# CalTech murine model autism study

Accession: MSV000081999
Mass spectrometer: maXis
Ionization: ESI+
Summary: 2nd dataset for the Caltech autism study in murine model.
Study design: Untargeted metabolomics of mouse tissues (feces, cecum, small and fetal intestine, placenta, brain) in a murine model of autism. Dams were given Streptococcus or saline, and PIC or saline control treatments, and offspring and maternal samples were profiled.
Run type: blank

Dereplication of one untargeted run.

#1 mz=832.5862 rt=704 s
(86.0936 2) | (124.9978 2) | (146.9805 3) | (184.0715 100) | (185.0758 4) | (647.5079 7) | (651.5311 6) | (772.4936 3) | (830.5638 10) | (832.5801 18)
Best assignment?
Ion C48H83NO8P+, likely [M+H]+ of C48H82NO8P; structure open. Likely class: Glycerophospholipids. (p = 0.96)

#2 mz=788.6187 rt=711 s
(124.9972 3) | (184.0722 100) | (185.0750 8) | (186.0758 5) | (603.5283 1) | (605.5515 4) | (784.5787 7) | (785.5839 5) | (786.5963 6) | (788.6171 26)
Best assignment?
Lipid: PC 36:1 (C44H86NO8P, [M+H]+).

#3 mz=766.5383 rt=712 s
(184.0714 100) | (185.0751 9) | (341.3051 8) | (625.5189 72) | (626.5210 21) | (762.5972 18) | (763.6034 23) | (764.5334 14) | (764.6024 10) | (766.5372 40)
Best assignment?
Composition C43H77NO8P+; not identified further. Likely class: Glycerophospholipids. (p = 0.99)

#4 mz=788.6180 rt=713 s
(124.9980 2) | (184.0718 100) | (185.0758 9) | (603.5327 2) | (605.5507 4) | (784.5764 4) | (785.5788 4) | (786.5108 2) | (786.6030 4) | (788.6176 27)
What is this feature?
[M+H]+ of PC 36:1, C44H86NO8P (rule-based lipid annotation).

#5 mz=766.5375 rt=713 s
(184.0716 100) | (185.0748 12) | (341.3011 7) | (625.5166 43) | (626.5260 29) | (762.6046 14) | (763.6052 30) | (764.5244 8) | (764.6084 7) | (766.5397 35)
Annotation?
Composition C43H77NO8P+; not identified further. Likely class: Glycerophospholipids. (p = 0.99)

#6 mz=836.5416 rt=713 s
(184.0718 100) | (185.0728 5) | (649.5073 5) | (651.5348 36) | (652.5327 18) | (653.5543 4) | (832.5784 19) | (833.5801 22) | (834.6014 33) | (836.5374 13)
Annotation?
Fragment formulas: 653.5543 C43H73O4+, 184.0718 C5H15NO4P+. Ion C46H79NO10P+, likely [M+H]+ of C46H78NO10P; structure open. Likely class: Glycerophospholipids. (p = 0.93)

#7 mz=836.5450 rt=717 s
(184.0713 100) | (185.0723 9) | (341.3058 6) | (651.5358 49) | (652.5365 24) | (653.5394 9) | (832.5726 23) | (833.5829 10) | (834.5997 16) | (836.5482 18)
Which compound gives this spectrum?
Fragments are those of a phosphatidylserine. Mass fits PS 40:6, C46H78NO10P, as [M+H]+. Only the total of carbons and double bonds is known.

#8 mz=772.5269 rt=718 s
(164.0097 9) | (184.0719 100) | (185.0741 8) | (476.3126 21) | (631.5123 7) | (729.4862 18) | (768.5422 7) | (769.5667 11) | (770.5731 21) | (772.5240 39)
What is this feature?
Composition C43H76NNaO7P+; not identified further. Likely class: Glycerophospholipids. This ion alone may not settle the call. (p = 0.95)
